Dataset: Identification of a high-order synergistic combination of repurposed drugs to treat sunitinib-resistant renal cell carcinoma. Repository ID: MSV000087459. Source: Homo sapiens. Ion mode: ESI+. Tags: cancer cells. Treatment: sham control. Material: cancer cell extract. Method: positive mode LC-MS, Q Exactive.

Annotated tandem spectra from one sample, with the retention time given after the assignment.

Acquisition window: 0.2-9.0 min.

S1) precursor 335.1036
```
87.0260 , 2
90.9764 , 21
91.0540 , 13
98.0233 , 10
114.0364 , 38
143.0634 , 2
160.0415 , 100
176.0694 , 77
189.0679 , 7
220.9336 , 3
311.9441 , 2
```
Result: Main product ions: 176.0694 C10H10NO2+, 160.0415 C6H10NO2S+. Level 2: Penicillin G | C16H18N2O4S | [M+H]+ | C1(NC(=O)Cc2ccccc2)C(=O)N2C1SC(C)(C)C2C(=O)O. Class: Organic acids and derivatives > Carboxylic acids and derivatives. RT 2.3 min.

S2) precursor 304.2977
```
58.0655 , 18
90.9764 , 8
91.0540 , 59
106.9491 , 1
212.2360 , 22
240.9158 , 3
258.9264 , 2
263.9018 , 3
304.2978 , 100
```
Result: Assigned ions: 212.2360 C14H30N+, 91.0540 C7H7+, 58.0655 C3H8N+. [M]+ of C21H38N: Benzododecinium, CCCCCCCCCCCC[N+](C)(C)Cc1ccccc1, or an isomer much like it. Likely class: Benzene and substituted derivatives. (p = 0.96). RT 4.3 min.
Ranked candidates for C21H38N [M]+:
- Benzododecinium, CCCCCCCCCCCC[N+](C)(C)Cc1ccccc1 (96%)
- something else (4%)

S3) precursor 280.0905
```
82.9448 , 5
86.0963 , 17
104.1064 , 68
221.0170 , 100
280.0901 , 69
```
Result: [M+Na]+ of C8H20NO6P: Glycero-3-phosphocholine, C[N+](C)(C)CCOP(=O)([O-])OCC(O)CO. (p = 0.98). RT 0.3 min.
Ranked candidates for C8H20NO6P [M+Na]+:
- Glycero-3-phosphocholine, C[N+](C)(C)CCOP(=O)([O-])OCC(O)CO (98%)
- something else (2%)

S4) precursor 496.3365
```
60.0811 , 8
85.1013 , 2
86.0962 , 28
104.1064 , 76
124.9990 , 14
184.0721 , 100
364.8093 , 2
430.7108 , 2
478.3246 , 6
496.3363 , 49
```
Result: Diagnostic: 184.0721 phosphocholine head group, 104.1064 choline. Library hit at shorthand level: LPC 16:0 | C24H50NO7P | [M+H]+. Branching and the place of the chain on the backbone are not determined. RT 4.7 min.

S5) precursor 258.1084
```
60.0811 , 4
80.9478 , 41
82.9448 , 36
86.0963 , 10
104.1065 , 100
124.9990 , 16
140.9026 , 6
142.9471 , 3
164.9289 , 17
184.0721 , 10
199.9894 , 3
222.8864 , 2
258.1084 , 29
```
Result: Assigned ions: 124.9990 C2H6O4P+, 104.1065 C5H14NO+. Ion formula C8H21NO6P+; adduct and structure open. Likely class: Glycerophospholipids. (p = 1.00). RT 0.3 min.

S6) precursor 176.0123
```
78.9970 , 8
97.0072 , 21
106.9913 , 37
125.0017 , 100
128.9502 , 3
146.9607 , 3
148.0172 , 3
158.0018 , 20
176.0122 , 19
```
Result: Level 4: C4H5N3O3S | [M+H]+. RT 0.7 min.

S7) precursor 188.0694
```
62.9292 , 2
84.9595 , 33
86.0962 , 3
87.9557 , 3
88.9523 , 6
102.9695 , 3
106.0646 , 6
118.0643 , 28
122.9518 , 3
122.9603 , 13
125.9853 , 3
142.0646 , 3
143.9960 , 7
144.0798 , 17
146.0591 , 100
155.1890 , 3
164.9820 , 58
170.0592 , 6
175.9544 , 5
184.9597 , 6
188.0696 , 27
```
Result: Fragment formulas: 170.0592 C11H8NO+, 146.0591 C9H8NO+, 144.0798 C10H10N+, 118.0643 C8H8N+, 106.0646 C7H8N+. Best ion formula, uncertain: C11H10NO2+. (p = 0.90). RT 0.8 min.

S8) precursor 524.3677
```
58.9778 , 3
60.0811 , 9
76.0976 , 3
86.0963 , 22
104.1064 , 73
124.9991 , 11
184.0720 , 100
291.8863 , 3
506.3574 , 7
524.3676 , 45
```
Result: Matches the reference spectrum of LPC 18:0: C26H55NO7P, ion [M]+. Compound class: lysophosphatidylcholine. RT 5.4 min.

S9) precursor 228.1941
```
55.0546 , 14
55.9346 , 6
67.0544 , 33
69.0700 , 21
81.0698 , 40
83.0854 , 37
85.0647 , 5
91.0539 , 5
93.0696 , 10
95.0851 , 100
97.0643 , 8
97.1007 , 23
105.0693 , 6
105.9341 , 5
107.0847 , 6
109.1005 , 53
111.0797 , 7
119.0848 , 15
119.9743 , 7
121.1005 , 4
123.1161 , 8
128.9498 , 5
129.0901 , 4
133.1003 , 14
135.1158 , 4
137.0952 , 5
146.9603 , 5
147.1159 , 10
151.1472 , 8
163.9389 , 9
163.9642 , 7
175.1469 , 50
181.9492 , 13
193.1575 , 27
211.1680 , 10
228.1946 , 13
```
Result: Ion formula C13H26NO2+; adduct and structure open. Likely class: Fatty Acyls. (p = 1.00). RT 3.0 min.

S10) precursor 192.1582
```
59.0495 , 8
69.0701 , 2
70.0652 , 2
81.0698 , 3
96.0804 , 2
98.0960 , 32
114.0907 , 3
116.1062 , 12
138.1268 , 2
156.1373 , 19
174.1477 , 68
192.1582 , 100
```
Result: Losses: H2O (water) to 174.1477, H4O2 (two waters) to 156.1373. Triisopropanolamine, C9H21NO3, [M+H]+, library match (level 2). SMILES CC(O)CN(CC(C)O)CC(C)O No standard was run, so an isomer is possible. RT 0.3 min.

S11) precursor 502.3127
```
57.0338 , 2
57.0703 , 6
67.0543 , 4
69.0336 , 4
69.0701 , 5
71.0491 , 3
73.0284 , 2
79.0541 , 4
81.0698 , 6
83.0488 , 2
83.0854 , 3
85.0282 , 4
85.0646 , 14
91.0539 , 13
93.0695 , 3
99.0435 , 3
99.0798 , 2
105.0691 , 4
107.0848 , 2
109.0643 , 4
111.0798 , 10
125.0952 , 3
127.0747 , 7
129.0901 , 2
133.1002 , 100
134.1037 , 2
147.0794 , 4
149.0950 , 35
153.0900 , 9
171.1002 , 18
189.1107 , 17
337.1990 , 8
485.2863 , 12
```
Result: Fragments: 149.0950 C10H13O+, 133.1002 C10H13+. [M+NH4]+ of C29H40O6; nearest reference CCCc1ccc(C2OC(C(O)CO)C3OC(c4ccc(CCC)cc4)OC(CCC)C3O2)cc1, or a close isomer. Compound class: Benzene and substituted derivatives. RT 5.5 min.

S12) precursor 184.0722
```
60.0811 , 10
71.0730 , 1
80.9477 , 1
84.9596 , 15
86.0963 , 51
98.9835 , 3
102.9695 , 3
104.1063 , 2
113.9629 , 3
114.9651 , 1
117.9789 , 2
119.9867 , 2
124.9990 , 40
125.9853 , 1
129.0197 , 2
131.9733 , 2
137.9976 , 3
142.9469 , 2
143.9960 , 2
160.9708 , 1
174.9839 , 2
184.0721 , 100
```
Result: Ion formula C5H15NO4P+; adduct and structure open. Likely class: Organonitrogen compounds. May be an in-source fragment. (p = 1.00). RT 0.3 min.

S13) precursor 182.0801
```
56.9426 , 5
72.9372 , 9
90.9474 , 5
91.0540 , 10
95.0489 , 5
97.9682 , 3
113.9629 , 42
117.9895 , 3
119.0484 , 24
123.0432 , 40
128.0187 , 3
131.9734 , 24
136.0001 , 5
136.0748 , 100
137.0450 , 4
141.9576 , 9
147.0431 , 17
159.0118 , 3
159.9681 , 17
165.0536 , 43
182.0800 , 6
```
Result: Fragment formulas: 165.0536 C9H9O3+, 136.0748 C8H10NO+. [M+H]+ of C9H11NO3: Tyrosine, NC(Cc1ccc(O)cc1)C(=O)O. Likely class: Carboxylic acids and derivatives. (p = 0.94). RT 0.4 min.
Ranked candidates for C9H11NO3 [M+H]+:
- Tyrosine, NC(Cc1ccc(O)cc1)C(=O)O (94%)
- something else (6%)

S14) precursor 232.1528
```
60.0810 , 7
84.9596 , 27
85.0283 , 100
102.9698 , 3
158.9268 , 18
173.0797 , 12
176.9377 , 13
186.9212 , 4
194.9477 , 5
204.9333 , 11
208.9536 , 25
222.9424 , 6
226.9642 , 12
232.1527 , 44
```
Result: Fragments: 173.0797 C8H13O4+, 85.0283 C4H5O2+. Ion formula C11H22NO4+; adduct and structure open. Likely class: Fatty Acyls. (p = 1.00). RT 0.7 min.

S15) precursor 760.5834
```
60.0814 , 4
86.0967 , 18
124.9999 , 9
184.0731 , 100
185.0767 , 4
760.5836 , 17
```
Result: Peaks explained: 184.0731 C5H15NO4P+, 124.9999 C2H6O4P+, 86.0967 C5H12N+, 60.0814 C3H10N+. Lipid: PC 34:1 (C42H82NO8P, [M+H]+). RT 6.1 min.

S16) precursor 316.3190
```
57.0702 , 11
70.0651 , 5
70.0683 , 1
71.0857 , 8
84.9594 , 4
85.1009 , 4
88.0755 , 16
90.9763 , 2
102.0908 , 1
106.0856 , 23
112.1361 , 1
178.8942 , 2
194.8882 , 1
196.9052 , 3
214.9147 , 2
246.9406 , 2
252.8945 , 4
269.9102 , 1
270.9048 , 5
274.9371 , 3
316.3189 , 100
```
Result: Ion formula C19H42NO2+; adduct and structure open. (p = 1.00). RT 4.1 min.
